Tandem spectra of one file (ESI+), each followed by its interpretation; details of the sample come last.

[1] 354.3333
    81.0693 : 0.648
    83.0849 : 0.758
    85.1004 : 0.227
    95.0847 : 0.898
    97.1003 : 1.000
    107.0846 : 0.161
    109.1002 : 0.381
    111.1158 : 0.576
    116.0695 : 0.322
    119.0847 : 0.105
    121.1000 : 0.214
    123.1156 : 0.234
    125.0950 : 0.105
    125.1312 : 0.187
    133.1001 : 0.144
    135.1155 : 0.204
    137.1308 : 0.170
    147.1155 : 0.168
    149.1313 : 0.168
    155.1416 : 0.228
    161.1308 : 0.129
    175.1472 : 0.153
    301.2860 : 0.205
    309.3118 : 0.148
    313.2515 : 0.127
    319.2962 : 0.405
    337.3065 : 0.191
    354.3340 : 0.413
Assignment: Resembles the [M+H]+ spectrum of a known compound (NCCCCCCCCCCCCCCCC(=O)C1CCCCC1, m/z 338.3417); the precursor differs by +O. 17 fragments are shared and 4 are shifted. Ion C22H44NO2+, neutral C22H43NO2. The formula is firmer than the structure. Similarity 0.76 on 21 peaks. Observed at 6.4 min.

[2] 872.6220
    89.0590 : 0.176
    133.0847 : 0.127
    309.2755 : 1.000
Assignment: C44H90NO15+; most likely C44H86O15 as [M+NH4]+. No structure assigned. (p = 0.93). Observed at 6.6 min.
Structure candidates for C44H86O15 [M+NH4]+, most likely first: CCCCCCCCC=CCCCCCCCC(=O)OCCOCCOCCOCCOCCOCCOCCOCCOCCOCCOCCOCCOCCO (in silico) 20%; other 80%

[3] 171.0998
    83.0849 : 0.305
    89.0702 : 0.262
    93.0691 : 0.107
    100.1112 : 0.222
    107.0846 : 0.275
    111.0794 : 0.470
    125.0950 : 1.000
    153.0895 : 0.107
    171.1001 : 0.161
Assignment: Peaks explained: 125.0950 C8H13O+, 111.0794 C7H11O+. The ion is C9H15O3+. Class: Lactones. (p = 1.00). Observed at 7.1 min.

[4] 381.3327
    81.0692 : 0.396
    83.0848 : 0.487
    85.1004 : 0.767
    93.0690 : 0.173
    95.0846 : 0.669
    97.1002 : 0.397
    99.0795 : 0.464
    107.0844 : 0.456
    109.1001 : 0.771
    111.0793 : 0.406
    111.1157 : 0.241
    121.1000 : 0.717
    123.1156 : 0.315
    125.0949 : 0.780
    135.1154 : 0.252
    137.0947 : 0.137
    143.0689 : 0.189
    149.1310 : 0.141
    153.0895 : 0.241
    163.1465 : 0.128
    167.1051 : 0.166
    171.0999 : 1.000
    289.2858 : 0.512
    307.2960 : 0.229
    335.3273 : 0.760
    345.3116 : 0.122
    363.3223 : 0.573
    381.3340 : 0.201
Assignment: The ion is C24H45O3+. (p = 0.98). Observed at 7.1 min.

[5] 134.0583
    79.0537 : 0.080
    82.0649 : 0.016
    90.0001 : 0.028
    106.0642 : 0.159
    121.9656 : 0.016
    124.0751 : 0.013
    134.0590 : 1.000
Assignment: The ion is C8H8NO+. (p = 0.99). Observed at 6.3 min.

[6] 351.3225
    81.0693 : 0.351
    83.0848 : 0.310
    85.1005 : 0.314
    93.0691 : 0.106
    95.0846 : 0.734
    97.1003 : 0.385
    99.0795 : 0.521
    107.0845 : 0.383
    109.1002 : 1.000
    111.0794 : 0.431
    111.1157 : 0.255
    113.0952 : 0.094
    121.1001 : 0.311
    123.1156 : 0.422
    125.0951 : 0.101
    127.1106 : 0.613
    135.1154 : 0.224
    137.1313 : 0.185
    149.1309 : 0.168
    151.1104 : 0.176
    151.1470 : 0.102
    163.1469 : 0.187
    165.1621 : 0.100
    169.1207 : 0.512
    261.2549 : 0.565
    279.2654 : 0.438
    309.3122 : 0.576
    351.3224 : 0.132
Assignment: The ion is C23H43O2+. (p = 0.98). Observed at 7.1 min.

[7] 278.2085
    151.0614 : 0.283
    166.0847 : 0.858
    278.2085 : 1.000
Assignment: C17H27NO2, seen as [M+H]+; assigned to 2-Ethylhexyl 4-(dimethylamino)benzoate, CCCCC(CC)COC(=O)c1ccc(N(C)C)cc1. Class: Benzene and substituted derivatives. (p = 0.93). Observed at 6.3 min.
Structure candidates for C17H27NO2 [M+H]+, most likely first: 2-Ethylhexyl 4-(dimethylamino)benzoate, CCCCC(CC)COC(=O)c1ccc(N(C)C)cc1 93%; other 7%

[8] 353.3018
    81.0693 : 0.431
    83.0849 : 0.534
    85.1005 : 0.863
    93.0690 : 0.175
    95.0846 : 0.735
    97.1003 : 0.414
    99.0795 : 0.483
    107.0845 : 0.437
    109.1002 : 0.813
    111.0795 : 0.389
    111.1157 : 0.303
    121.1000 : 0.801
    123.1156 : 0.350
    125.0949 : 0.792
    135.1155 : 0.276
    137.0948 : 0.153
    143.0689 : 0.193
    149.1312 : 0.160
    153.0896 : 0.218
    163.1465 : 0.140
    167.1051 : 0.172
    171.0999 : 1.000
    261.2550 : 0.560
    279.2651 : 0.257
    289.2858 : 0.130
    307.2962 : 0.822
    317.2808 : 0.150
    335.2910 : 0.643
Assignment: The ion is C22H41O3+. (p = 0.99). Observed at 6.6 min.

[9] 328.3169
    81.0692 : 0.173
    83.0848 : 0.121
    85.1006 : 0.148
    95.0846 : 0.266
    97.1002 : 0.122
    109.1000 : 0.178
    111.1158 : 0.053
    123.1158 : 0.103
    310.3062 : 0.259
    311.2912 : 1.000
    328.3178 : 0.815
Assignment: The ion is C20H42NO2+. Class: Organonitrogen compounds. (p = 1.00). Observed at 6.5 min.

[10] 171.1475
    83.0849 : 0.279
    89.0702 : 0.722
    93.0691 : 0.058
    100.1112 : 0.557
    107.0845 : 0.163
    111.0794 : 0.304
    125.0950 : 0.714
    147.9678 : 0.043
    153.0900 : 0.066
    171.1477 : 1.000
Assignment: C9H19N2O+; most likely C9H18N2O as [M+H]+. No structure assigned. (p = 0.98). Observed at 7.1 min.

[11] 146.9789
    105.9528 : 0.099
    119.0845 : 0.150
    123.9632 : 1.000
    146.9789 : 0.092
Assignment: Not annotated. Observed at 6.2 min.

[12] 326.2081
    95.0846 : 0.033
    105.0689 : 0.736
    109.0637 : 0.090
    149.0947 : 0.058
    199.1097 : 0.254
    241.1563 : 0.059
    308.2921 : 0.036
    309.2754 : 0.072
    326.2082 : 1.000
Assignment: The ion is C21H28NO2+. (p = 1.00). Observed at 6.1 min.

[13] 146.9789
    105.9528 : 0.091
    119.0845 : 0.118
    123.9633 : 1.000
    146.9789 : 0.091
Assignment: Unknown. Observed at 6.4 min.

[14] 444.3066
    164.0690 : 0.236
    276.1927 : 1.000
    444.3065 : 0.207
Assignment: Fragment formulas: 276.1927 C17H26NO2+, 164.0690 C9H10NO2+. The ion is C27H42NO4+. (p = 0.97). Observed at 6.7 min.

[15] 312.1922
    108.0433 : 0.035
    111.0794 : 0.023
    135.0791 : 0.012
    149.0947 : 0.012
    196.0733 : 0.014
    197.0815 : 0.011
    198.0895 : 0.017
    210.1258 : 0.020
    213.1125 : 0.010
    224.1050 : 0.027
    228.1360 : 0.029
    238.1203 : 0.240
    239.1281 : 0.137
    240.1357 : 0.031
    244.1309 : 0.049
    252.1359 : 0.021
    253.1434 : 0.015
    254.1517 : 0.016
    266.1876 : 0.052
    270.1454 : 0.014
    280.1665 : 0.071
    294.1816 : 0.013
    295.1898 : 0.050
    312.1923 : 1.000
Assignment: C20H26NO2+; most likely C20H25NO2 as [M+H]+. No structure assigned. (p = 0.72). Observed at 6.0 min.

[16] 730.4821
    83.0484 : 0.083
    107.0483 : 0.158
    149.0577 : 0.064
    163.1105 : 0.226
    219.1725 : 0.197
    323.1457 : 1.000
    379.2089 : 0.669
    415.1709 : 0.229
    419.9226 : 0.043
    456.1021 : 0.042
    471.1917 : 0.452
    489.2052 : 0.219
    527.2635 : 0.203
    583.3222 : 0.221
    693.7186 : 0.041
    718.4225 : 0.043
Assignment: Fragments: 415.1709 C23H27O7+, 379.2089 C21H31O6+, 323.1457 C17H23O6+, 219.1725 C15H23O+, 163.1105 C11H15O+, 107.0483 C7H7O+. C42H68NO9+; most likely C42H64O9 as [M+NH4]+. No structure assigned. Class: Benzene and substituted derivatives. (p = 0.90). Observed at 6.9 min.
Structure candidates for C42H64O9 [M+NH4]+, most likely first: CCC(=O)OCC(CO)(COC(=O)CCc1cc(C(C)(C)C)c(O)c(C(C)(C)C)c1)COC(=O)CCc1cc(C(C)(C)C)c(O)c(C(C)(C)C)c1 (in silico) 12%; CC(C)(C)c1cc(CCC(=O)OCC(CO)(COCC2CO2)COC(=O)CCc2cc(C(C)(C)C)c(O)c(C(C)(C)C)c2)cc(C(C)(C)C)c1O (in silico) 8%; other 80%

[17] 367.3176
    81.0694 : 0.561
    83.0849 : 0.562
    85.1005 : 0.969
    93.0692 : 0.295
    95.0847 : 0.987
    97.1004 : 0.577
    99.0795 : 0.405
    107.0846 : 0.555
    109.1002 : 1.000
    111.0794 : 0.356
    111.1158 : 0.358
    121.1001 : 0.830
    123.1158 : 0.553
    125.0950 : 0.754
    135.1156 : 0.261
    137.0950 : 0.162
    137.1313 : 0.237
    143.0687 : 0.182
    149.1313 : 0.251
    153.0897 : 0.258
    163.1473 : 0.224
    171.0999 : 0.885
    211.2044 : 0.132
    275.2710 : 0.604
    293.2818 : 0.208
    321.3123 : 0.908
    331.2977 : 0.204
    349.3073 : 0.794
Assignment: Peaks explained: 109.1002 C8H13+, 95.0847 C7H11+. The ion is C23H43O3+. (p = 0.97). Observed at 6.9 min.

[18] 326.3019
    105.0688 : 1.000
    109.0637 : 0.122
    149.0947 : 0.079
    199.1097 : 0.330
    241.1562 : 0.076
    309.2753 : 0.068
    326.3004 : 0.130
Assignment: The ion is C20H40NO2+. (p = 1.00). Observed at 6.0 min.

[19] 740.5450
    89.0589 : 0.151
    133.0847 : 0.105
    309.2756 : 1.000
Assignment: C38H78NO12+; most likely C38H74O12 as [M+NH4]+. No structure assigned. Class: Fatty Acyls. (p = 0.99). Observed at 6.7 min.
Structure candidates for C38H74O12 [M+NH4]+, most likely first: CCCCCCCCC=CCCCCCCCC(=O)OCCOCCOCCOCCOCCOCCOCCOCCOCCOCCO (in silico) 22%; other 78%

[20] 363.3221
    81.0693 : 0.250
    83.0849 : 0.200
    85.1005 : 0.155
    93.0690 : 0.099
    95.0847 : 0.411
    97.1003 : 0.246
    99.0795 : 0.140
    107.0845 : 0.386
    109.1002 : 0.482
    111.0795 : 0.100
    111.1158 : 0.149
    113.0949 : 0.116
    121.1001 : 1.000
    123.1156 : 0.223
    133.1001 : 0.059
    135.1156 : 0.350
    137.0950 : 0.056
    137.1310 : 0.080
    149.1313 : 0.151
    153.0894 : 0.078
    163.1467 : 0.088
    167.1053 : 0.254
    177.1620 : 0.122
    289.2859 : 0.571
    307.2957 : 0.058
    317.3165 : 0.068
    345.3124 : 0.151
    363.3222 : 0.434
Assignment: The ion is C24H43O2+. (p = 0.99). Observed at 7.1 min.

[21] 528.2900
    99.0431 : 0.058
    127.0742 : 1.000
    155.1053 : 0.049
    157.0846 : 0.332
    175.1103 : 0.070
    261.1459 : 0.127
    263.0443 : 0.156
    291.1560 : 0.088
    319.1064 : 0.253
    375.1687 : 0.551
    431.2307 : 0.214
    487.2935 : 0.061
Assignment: C30H42NO7+; most likely C30H38O7 as [M+NH4]+. No structure assigned. Class: Benzene and substituted derivatives. (p = 0.98). Observed at 6.1 min.

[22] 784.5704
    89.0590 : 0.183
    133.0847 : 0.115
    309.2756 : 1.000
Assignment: Fragment formulas: 309.2756 C20H37O2+, 133.0847 C6H13O3+, 89.0590 C4H9O2+. C40H82NO13+; most likely C40H78O13 as [M+NH4]+. No structure assigned. (p = 0.98). Observed at 6.7 min.
Structure candidates for C40H78O13 [M+NH4]+, most likely first: CCCCCCCCC=CCCCCCCCC(=O)OCCOCCOCCOCCOCCOCCOCCOCCOCCOCCOCCO (in silico) 20%; other 80%

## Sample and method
Source: Homo sapiens
Mass spectrometer: Q Exactive
Extract: methanol-water (1:1)
Clinical group: no disease reported
Method: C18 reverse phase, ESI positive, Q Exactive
Material: tooth powder
Study: phase2 1000 teeth
Keywords: Teeth, Stains
